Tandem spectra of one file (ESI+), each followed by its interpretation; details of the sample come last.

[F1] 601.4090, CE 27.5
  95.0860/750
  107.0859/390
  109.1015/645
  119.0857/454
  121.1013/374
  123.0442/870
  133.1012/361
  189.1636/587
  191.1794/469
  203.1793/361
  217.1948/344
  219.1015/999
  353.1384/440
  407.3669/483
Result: Ion formula C36H57O7+; adduct and structure open.
Fragment ions: 407.3669: C30H47+ | 219.1015: C13H15O3+ | 217.1948: C16H25+ | 203.1793: C15H23+ | 191.1794: C14H23+ | 189.1636: C14H21+ | 133.1012: C10H13+ | 123.0442: C7H7O2+ | 121.1013: C9H13+ | 119.0857: C9H11+ | 109.1015: C8H13+ | 107.0859: C8H11+ | 95.0860: C7H11+

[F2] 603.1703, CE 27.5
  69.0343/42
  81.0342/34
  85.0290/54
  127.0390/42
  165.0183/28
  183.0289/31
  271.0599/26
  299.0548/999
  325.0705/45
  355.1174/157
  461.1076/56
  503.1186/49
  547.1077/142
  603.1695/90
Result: Ion C29H31O14+, likely [M+H]+ of C29H30O14; structure open.
Fragment ions: 603.1695: C29H31O14+ precursor | 547.1077: C25H23O14+ (loss of C4H8) | 503.1186: C24H23O12+ | 461.1076: C22H21O11+ | 355.1174: C20H19O6+ | 325.0705: C18H13O6+ | 299.0548: C16H11O6+ | 127.0390: C6H7O3+ | 85.0290: C4H5O2+ | 69.0343: C4H5O+

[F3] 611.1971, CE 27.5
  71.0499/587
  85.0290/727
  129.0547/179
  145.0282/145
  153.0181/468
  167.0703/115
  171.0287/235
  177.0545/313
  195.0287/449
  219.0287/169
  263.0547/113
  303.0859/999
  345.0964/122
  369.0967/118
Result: Neohesperidin, COc1ccc(C2CC(=O)c3c(O)cc(OC4OC(CO)C(O)C(O)C4OC4OC(C)C(O)C(O)C4O)cc3O2)cc1O or a close isomer (C28H34O15, [M+H]+). Likely class: Flavonoids.
Fragment ions: 369.0967: C20H17O7+ | 345.0964: C18H17O7+ | 303.0859: C16H15O6+ | 263.0547: C13H11O6+ | 219.0287: C11H7O5+ | 195.0287: C9H7O5+ | 177.0545: C10H9O3+ | 171.0287: C7H7O5+ | 167.0703: C9H11O3+ | 153.0181: C7H5O4+ | 145.0282: C9H5O2+ | 129.0547: C6H9O3+ | 85.0290: C4H5O2+ | 71.0499: C4H7O+
Possible structures for C28H34O15 [M+H]+ (probability): Hesperidin, COc1ccc(C2CC(=O)c3c(O)cc(OC4OC(COC5OC(C)C(O)C(O)C5O)C(O)C(O)C4O)cc3O2)cc1O 0.30 | Neohesperidin, COc1ccc(C2CC(=O)c3c(O)cc(OC4OC(CO)C(O)C(O)C4OC4OC(C)C(O)C(O)C4O)cc3O2)cc1O 0.18 | Clematin, COc1cc(C2CC(=O)c3c(O)cc(OC4OC(COC5OC(C)C(O)C(O)C5O)C(O)C(O)C4O)cc3O2)ccc1O 0.04 | none of these 0.48

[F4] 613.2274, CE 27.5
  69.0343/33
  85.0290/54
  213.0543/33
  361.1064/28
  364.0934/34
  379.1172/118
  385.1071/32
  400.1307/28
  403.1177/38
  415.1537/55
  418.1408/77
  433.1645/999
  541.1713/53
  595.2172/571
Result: Ion C32H37O12+, likely [M+H]+ of C32H36O12; structure open.
Fragment ions: 595.2172: C32H35O11+ (loss of H2O) | 541.1713: C28H29O11+ (loss of C4H8O) | 433.1645: C26H25O6+ | 415.1537: C26H23O5+ | 379.1172: C22H19O6+ | 85.0290: C4H5O2+

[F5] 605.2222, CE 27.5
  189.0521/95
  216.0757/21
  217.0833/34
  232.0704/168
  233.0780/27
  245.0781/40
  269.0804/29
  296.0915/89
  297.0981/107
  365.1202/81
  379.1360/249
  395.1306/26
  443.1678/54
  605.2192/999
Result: Ion C28H38NaO13+, likely [M+Na]+ of C28H38O13; structure open.
Fragment ions: 605.2192: C28H38NaO13+ precursor | 443.1678: C22H28NaO8+ | 395.1306: C17H24NaO9+ | 379.1360: C17H24NaO8+ | 365.1202: C16H22NaO8+ | 297.0981: C14H17O7+ | 269.0804: C16H13O4+ | 245.0781: C12H14NaO4+ | 233.0780: C11H14NaO4+ | 232.0704: C11H13NaO4+• | 217.0833: C11H14NaO3+ | 189.0521: C9H10NaO3+
Possible structures for C28H38O13 [M+Na]+ (probability): COc1cc(C=CCO)cc(OC)c1OC(CO)Cc1cc(OC)c(OC2OC(CO)C(O)C(O)C2O)c(OC)c1 (in silico) 0.16 | COc1cc(C=CCO)cc(OC)c1OC(C)C(O)c1cc(OC)c(OC2OC(CO)C(O)C(O)C2O)c(OC)c1 0.07 | none of these 0.77

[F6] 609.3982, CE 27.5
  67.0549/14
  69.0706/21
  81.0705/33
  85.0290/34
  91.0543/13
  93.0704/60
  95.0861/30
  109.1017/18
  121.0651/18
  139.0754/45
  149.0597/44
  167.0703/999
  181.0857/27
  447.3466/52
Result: Ion formula C34H57O9+; adduct and structure open.
Fragment ions: 447.3466: C28H47O4+ | 167.0703: C9H11O3+ | 149.0597: C9H9O2+ | 139.0754: C8H11O2+ | 93.0704: C7H9+

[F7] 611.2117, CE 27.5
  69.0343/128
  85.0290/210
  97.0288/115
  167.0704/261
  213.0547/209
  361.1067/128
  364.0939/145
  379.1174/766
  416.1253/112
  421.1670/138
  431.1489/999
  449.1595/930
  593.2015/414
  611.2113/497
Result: Ion C32H35O12+, likely [M+H]+ of C32H34O12; structure open.
Fragment ions: 611.2113: C32H35O12+ precursor | 593.2015: C32H33O11+ (loss of H2O) | 449.1595: C26H25O7+ | 431.1489: C26H23O6+ | 416.1253: C25H20O6+• | 379.1174: C22H19O6+ | 364.0939: C21H16O6+• | 361.1067: C22H17O5+ | 213.0547: C13H9O3+ | 167.0704: C9H11O3+ | 97.0288: C5H5O2+ | 85.0290: C4H5O2+ | 69.0343: C4H5O+

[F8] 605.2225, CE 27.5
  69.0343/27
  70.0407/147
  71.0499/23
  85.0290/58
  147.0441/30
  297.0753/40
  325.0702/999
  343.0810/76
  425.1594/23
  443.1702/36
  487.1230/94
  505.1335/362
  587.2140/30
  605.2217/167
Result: Ion C30H37O13+, likely [M+H]+ of C30H36O13; structure open.
Fragment ions: 605.2217: C30H37O13+ precursor | 505.1335: C24H25O12+ | 487.1230: C24H23O11+ | 343.0810: C18H15O7+ | 325.0702: C18H13O6+ | 297.0753: C17H13O5+ | 85.0290: C4H5O2+

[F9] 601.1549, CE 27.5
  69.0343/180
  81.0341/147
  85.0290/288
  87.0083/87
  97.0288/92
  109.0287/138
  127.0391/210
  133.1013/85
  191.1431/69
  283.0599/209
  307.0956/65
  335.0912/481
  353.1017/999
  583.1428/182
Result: Ion C29H29O14+, likely [M+H]+ of C29H28O14; structure open.
Fragment ions: 583.1428: C29H27O13+ (loss of H2O) | 353.1017: C20H17O6+ | 335.0912: C20H15O5+ | 307.0956: C19H15O4+ | 283.0599: C16H11O5+ | 191.1431: C13H19O+ | 133.1013: C10H13+ | 127.0391: C6H7O3+ | 109.0287: C6H5O2+ | 97.0288: C5H5O2+ | 87.0083: C3H3O3+ | 85.0290: C4H5O2+ | 81.0341: C5H5O+ | 69.0343: C4H5O+

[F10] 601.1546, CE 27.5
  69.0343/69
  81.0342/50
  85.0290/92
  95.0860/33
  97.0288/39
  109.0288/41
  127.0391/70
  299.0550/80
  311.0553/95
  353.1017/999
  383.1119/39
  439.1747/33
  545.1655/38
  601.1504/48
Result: Ion C29H29O14+, likely [M+H]+ of C29H28O14; structure open.
Fragment ions: 601.1504: C29H29O14+ precursor | 353.1017: C20H17O6+ | 311.0553: C17H11O6+ | 299.0550: C16H11O6+ | 127.0391: C6H7O3+ | 109.0288: C6H5O2+ | 85.0290: C4H5O2+ | 81.0342: C5H5O+ | 69.0343: C4H5O+

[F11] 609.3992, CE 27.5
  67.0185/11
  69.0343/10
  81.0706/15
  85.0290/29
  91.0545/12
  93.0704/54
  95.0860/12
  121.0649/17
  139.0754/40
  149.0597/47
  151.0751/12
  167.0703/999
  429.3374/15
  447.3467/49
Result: Ion formula C34H57O9+; adduct and structure open.
Fragment ions: 447.3467: C28H47O4+ | 167.0703: C9H11O3+ | 149.0597: C9H9O2+ | 139.0754: C8H11O2+ | 93.0704: C7H9+

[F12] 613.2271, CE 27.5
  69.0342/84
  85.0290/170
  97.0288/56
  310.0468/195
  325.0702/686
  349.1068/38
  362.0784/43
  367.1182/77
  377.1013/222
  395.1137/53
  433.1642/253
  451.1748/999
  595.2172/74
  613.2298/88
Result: Best ion formula, uncertain: C32H37O12+.
Fragment ions: 613.2298: C32H37O12+ precursor | 595.2172: C32H35O11+ (loss of H2O) | 451.1748: C26H27O7+ | 433.1642: C26H25O6+ | 395.1137: C22H19O7+ | 377.1013: C22H17O6+ | 367.1182: C21H19O6+ | 325.0702: C18H13O6+ | 310.0468: C17H10O6+• | 97.0288: C5H5O2+ | 85.0290: C4H5O2+ | 69.0342: C4H5O+

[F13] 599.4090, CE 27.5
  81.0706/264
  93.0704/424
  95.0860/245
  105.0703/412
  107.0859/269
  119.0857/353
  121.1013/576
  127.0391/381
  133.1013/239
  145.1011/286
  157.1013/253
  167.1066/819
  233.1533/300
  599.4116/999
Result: Ion formula C40H55O4+; adduct and structure open. Likely class: Prenol lipids.
Fragment ions: 599.4116: C40H55O4+ precursor | 233.1533: C15H21O2+ | 167.1066: C10H15O2+ | 157.1013: C12H13+ | 145.1011: C11H13+ | 133.1013: C10H13+ | 127.0391: C6H7O3+ | 121.1013: C9H13+ | 119.0857: C9H11+ | 107.0859: C8H11+ | 105.0703: C8H9+ | 95.0860: C7H11+ | 93.0704: C7H9+ | 81.0706: C6H9+

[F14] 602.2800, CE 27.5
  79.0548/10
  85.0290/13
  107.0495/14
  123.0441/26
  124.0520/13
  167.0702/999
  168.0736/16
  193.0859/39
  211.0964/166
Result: Ion C28H44NO13+, likely [M+NH4]+ of C28H40O13; structure open.
Fragment ions: 211.0964: C11H15O4+ | 167.0702: C9H11O3+
Possible structures for C28H40O13 [M+NH4]+ (probability): COc1cc(CCCO)cc(OC)c1OC(CO)Cc1cc(OC)c(OC2OC(CO)C(O)C(O)C2O)c(OC)c1 0.14 | COc1cc(CC(COC2OC(CO)C(O)C(O)C2O)Oc2c(OC)cc(CCCO)cc2OC)cc(OC)c1O (in silico) 0.05 | COc1cc(CC(CO)C(COC2OC(CO)C(O)C(O)C2O)Cc2cc(OC)c(O)c(OC)c2)cc(OC)c1O 0.03 | none of these 0.78

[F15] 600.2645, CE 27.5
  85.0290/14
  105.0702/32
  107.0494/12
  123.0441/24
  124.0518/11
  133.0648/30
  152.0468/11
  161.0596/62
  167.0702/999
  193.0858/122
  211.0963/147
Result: Ion C28H42NO13+, likely [M+NH4]+ of C28H38O13; structure open.
Fragment ions: 211.0963: C11H15O4+ | 193.0858: C11H13O3+ | 167.0702: C9H11O3+ | 161.0596: C10H9O2+
Possible structures for C28H38O13 [M+NH4]+ (probability): COc1cc(C=CCO)cc(OC)c1OC(CO)Cc1cc(OC)c(OC2OC(CO)C(O)C(O)C2O)c(OC)c1 (in silico) 0.07 | COc1cc(CC(COC2OC(CO)C(O)C(O)C2O)Oc2c(OC)cc(C=CCO)cc2OC)cc(OC)c1O (in silico) 0.04 | none of these 0.89

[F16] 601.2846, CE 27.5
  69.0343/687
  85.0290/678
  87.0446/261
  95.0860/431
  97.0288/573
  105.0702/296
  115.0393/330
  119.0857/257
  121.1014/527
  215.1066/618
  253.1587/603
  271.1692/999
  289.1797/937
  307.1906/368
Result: Ion formula C29H45O13+; adduct and structure open.
Fragment ions: 307.1906: C18H27O4+ | 289.1797: C18H25O3+ | 271.1692: C18H23O2+ | 253.1587: C18H21O+ | 215.1066: C14H15O2+ | 121.1014: C9H13+ | 119.0857: C9H11+ | 115.0393: C5H7O3+ | 105.0702: C8H9+ | 97.0288: C5H5O2+ | 95.0860: C7H11+ | 87.0446: C4H7O2+ | 85.0290: C4H5O2+ | 69.0343: C4H5O+

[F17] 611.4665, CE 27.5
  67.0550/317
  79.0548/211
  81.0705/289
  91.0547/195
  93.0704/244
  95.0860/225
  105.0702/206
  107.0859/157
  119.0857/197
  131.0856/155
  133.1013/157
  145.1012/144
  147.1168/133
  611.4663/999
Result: Ion formula C39H63O5+; adduct and structure open.
Fragment ions: 611.4663: C39H63O5+ precursor | 147.1168: C11H15+ | 145.1012: C11H13+ | 133.1013: C10H13+ | 131.0856: C10H11+ | 119.0857: C9H11+ | 107.0859: C8H11+ | 105.0702: C8H9+ | 95.0860: C7H11+ | 93.0704: C7H9+ | 91.0547: C7H7+ | 81.0705: C6H9+ | 79.0548: C6H7+ | 67.0550: C5H7+

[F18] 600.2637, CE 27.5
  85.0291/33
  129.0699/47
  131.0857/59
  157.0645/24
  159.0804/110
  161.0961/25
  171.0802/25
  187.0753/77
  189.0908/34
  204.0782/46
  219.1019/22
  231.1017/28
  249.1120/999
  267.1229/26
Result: Ion C28H42NO13+, likely [M+NH4]+ of C28H38O13; structure open. Likely class: Lignan glycosides.
Fragment ions: 249.1120: C14H17O4+ | 187.0753: C12H11O2+ | 159.0804: C11H11O+ | 131.0857: C10H11+ | 129.0699: C10H9+
Possible structures for C28H38O13 [M+NH4]+ (probability): Lyoniresinol 9'-glucoside, COc1cc(C2c3c(cc(OC)c(O)c3OC)CC(CO)C2COC2OC(CO)C(O)C(O)C2O)cc(OC)c1O 0.26 | Lyoniresinol 9-glucoside, COc1cc(C2c3c(cc(OC)c(O)c3OC)CC(COC3OC(CO)C(O)C(O)C3O)C2CO)cc(OC)c1O 0.07 | none of these 0.67

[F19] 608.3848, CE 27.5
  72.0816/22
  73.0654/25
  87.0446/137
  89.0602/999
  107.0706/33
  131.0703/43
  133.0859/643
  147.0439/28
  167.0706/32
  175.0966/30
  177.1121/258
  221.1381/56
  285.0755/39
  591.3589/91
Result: Level 3: C26H54O14 | [M+NH4]+ | HO-PEG13-OH or isomer | OCCOCCOCCOCCOCCOCCOCCOCCOCCOCCOCCOCCOCCO. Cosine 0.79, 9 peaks.
Fragment ions: 221.1381: C10H21O5+ | 177.1121: C8H17O4+ | 133.0859: C6H13O3+ | 89.0602: C4H9O2+ | 87.0446: C4H7O2+ | 73.0654: C4H9O+

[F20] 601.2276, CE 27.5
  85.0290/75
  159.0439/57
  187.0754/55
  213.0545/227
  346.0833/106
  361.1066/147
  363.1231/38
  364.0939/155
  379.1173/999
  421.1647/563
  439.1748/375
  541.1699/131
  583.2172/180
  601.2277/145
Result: Ion C31H37O12+, likely [M+H]+ of C31H36O12; structure open.
Fragment ions: 601.2277: C31H37O12+ precursor | 583.2172: C31H35O11+ (loss of H2O) | 541.1699: C28H29O11+ (loss of C3H8O) | 439.1748: C25H27O7+ | 421.1647: C25H25O6+ | 379.1173: C22H19O6+ | 364.0939: C21H16O6+• | 361.1066: C22H17O5+ | 346.0833: C21H14O5+• | 213.0545: C13H9O3+ | 187.0754: C12H11O2+ | 159.0439: C10H7O2+ | 85.0290: C4H5O2+

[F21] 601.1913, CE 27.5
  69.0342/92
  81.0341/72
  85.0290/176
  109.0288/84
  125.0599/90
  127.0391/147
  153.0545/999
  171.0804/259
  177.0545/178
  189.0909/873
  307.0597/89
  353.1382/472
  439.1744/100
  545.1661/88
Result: Ion C30H33O13+, likely [M+H]+ of C30H32O13; structure open. Likely class: Isoflavonoids.
Fragment ions: 545.1661: C27H29O12+ (loss of C3H4O) | 439.1744: C25H27O7+ | 353.1382: C21H21O5+ | 307.0597: C18H11O5+ | 189.0909: C12H13O2+ | 177.0545: C10H9O3+ | 171.0804: C12H11O+ | 153.0545: C8H9O3+ | 127.0391: C6H7O3+ | 125.0599: C7H9O2+ | 109.0288: C6H5O2+ | 85.0290: C4H5O2+ | 81.0341: C5H5O+ | 69.0342: C4H5O+

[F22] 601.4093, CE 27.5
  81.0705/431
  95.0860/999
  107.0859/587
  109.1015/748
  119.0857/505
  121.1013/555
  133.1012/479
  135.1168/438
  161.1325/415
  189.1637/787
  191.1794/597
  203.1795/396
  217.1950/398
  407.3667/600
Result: Ion formula C36H57O7+; adduct and structure open.
Fragment ions: 407.3667: C30H47+ | 217.1950: C16H25+ | 203.1795: C15H23+ | 191.1794: C14H23+ | 189.1637: C14H21+ | 161.1325: C12H17+ | 135.1168: C10H15+ | 133.1012: C10H13+ | 121.1013: C9H13+ | 119.0857: C9H11+ | 109.1015: C8H13+ | 107.0859: C8H11+ | 95.0860: C7H11+ | 81.0705: C6H9+

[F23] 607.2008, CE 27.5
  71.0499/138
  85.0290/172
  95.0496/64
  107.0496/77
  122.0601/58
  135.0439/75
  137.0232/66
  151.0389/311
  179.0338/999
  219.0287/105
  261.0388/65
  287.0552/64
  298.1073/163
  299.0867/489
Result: Ion C29H35O14+, likely [M+H]+ of C29H34O14; structure open.
Fragment ions: 287.0552: C15H11O6+ | 261.0388: C13H9O6+ | 219.0287: C11H7O5+ | 179.0338: C9H7O4+ | 151.0389: C8H7O3+ | 137.0232: C7H5O3+ | 135.0439: C8H7O2+ | 107.0496: C7H7O+ | 95.0496: C6H7O+ | 85.0290: C4H5O2+ | 71.0499: C4H7O+

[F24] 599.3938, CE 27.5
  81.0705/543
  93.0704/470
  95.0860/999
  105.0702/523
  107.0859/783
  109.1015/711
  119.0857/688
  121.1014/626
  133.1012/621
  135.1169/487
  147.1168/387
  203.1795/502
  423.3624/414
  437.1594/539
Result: Ion C36H55O7+, likely [M+H-2H2O]+ of C36H58O9; structure open.
Fragment ions: 423.3624: C30H47O+ | 203.1795: C15H23+ | 147.1168: C11H15+ | 135.1169: C10H15+ | 133.1012: C10H13+ | 121.1014: C9H13+ | 119.0857: C9H11+ | 109.1015: C8H13+ | 107.0859: C8H11+ | 105.0702: C8H9+ | 95.0860: C7H11+ | 93.0704: C7H9+ | 81.0705: C6H9+
Possible structures for C36H58O9 [M+H-2H2O]+ (probability): soyasapogenol B 3-O-beta-glucuronide, CC1(C)CC(O)C2(C)CCC3(C)C(=CCC4C5(C)CCC(OC6OC(C(=O)O)C(O)C(O)C6O)C(C)(CO)C5CCC43C)C2C1 0.23 | none of these 0.77

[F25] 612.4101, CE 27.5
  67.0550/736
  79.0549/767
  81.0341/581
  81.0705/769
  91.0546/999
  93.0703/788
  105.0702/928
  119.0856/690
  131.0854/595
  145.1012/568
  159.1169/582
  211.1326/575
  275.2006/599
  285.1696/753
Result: Ion C33H58NO9+, likely [M+NH4]+ of C33H54O9; structure open.
Fragment ions: 285.1696: C15H25O5+ | 275.2006: C18H27O2+ | 211.1326: C12H19O3+ | 159.1169: C12H15+ | 145.1012: C11H13+ | 131.0854: C10H11+ | 119.0856: C9H11+ | 105.0702: C8H9+ | 93.0703: C7H9+ | 91.0546: C7H7+ | 81.0705: C6H9+ | 81.0341: C5H5O+ | 79.0549: C6H7+ | 67.0550: C5H7+

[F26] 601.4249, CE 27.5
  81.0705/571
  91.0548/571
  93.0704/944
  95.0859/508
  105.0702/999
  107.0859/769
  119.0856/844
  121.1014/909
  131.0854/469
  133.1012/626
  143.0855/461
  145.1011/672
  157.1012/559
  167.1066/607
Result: Ion formula C40H57O4+; adduct and structure open. Likely class: Prenol lipids.
Fragment ions: 167.1066: C10H15O2+ | 157.1012: C12H13+ | 145.1011: C11H13+ | 143.0855: C11H11+ | 133.1012: C10H13+ | 131.0854: C10H11+ | 121.1014: C9H13+ | 119.0856: C9H11+ | 107.0859: C8H11+ | 105.0702: C8H9+ | 95.0859: C7H11+ | 93.0704: C7H9+ | 91.0548: C7H7+ | 81.0705: C6H9+

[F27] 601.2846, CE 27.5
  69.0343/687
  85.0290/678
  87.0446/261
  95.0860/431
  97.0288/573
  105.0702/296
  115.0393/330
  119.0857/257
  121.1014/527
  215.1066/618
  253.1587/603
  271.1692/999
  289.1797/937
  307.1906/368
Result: Ion formula C29H45O13+; adduct and structure open.
Fragment ions: 307.1906: C18H27O4+ | 289.1797: C18H25O3+ | 271.1692: C18H23O2+ | 253.1587: C18H21O+ | 215.1066: C14H15O2+ | 121.1014: C9H13+ | 119.0857: C9H11+ | 115.0393: C5H7O3+ | 105.0702: C8H9+ | 97.0288: C5H5O2+ | 95.0860: C7H11+ | 87.0446: C4H7O2+ | 85.0290: C4H5O2+ | 69.0343: C4H5O+

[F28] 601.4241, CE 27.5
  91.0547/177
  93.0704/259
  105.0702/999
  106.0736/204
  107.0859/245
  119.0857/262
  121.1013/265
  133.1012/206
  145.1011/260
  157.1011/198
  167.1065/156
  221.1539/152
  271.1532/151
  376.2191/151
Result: Ion formula C40H57O4+; adduct and structure open.
Fragment ions: 221.1539: C14H21O2+ | 167.1065: C10H15O2+ | 157.1011: C12H13+ | 145.1011: C11H13+ | 133.1012: C10H13+ | 121.1013: C9H13+ | 119.0857: C9H11+ | 107.0859: C8H11+ | 105.0702: C8H9+ | 93.0704: C7H9+ | 91.0547: C7H7+

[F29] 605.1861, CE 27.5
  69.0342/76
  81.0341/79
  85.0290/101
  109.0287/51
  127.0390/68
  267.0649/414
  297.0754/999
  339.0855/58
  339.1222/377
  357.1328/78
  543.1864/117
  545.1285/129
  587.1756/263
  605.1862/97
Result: Ion C29H33O14+, likely [M+H]+ of C29H32O14; structure open.
Fragment ions: 605.1862: C29H33O14+ precursor | 587.1756: C29H31O13+ (loss of H2O) | 545.1285: C26H25O13+ (loss of C3H8O) | 543.1864: C28H31O11+ (loss of CH2O3) | 357.1328: C20H21O6+ | 339.1222: C20H19O5+ | 339.0855: C19H15O6+ | 297.0754: C17H13O5+ | 267.0649: C16H11O4+ | 127.0390: C6H7O3+ | 109.0287: C6H5O2+ | 85.0290: C4H5O2+ | 81.0341: C5H5O+ | 69.0342: C4H5O+

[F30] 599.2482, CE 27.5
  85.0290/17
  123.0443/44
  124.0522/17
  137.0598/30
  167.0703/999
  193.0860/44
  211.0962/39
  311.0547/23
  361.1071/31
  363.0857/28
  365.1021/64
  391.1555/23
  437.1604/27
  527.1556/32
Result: Ion formula C32H39O11+; adduct and structure open.
Fragment ions: 365.1021: C21H17O6+ | 193.0860: C11H13O3+ | 167.0703: C9H11O3+ | 123.0443: C7H7O2+

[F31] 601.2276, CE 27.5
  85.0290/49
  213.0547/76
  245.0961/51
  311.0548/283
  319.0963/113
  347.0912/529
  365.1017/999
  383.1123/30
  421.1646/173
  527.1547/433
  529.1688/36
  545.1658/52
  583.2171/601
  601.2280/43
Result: Ion C31H37O12+, likely [M+H]+ of C31H36O12; structure open.
Fragment ions: 601.2280: C31H37O12+ precursor | 583.2171: C31H35O11+ (loss of H2O) | 545.1658: C27H29O12+ (loss of C4H8) | 527.1547: C27H27O11+ (loss of C4H10O) | 421.1646: C25H25O6+ | 365.1017: C21H17O6+ | 347.0912: C21H15O5+ | 319.0963: C20H15O4+ | 311.0548: C17H11O6+ | 245.0961: C18H13O+ | 213.0547: C13H9O3+ | 85.0290: C4H5O2+
Possible structures for C31H36O12 [M+H]+ (probability): C=C(C)C(O)Cc1c(O)c(CC=C(C)C)c2occ(-c3ccc(OC4OC(CO)C(O)C(O)C4O)cc3O)c(=O)c2c1O (in silico) 0.04 | C=C(C)C(O)Cc1c(O)c(CC=C(C)C)c(O)c2c(=O)c(-c3ccc(OC4OC(CO)C(O)C(O)C4O)cc3O)coc12 (in silico) 0.03 | C=C(C)C(O)Cc1c(O)c(CC=C(C)C)c2occ(-c3ccc(O)c(OC4OC(CO)C(O)C(O)C4O)c3)c(=O)c2c1O (in silico) 0.03 | none of these 0.90

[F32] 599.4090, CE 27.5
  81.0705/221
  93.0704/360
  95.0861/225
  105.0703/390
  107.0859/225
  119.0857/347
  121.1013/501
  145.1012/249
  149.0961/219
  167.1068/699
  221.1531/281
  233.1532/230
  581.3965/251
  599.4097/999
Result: Ion formula C40H55O4+; adduct and structure open. Likely class: Prenol lipids.
Fragment ions: 599.4097: C40H55O4+ precursor | 233.1532: C15H21O2+ | 221.1531: C14H21O2+ | 167.1068: C10H15O2+ | 149.0961: C10H13O+ | 145.1012: C11H13+ | 121.1013: C9H13+ | 119.0857: C9H11+ | 107.0859: C8H11+ | 105.0703: C8H9+ | 95.0861: C7H11+ | 93.0704: C7H9+ | 81.0705: C6H9+

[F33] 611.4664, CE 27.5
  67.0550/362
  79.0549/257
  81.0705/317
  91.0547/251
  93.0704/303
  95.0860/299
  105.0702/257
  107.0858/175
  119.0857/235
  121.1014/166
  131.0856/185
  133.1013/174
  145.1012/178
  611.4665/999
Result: Ion formula C39H63O5+; adduct and structure open.
Fragment ions: 611.4665: C39H63O5+ precursor | 145.1012: C11H13+ | 133.1013: C10H13+ | 131.0856: C10H11+ | 121.1014: C9H13+ | 119.0857: C9H11+ | 107.0858: C8H11+ | 105.0702: C8H9+ | 95.0860: C7H11+ | 93.0704: C7H9+ | 91.0547: C7H7+ | 81.0705: C6H9+ | 79.0549: C6H7+ | 67.0550: C5H7+

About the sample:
Organism listed for the study: Ormosia hosiei
MS platform: Q Exactive
Study: Reference metabolome of Ormosia hosiei, several tissues, redundant spectra removed
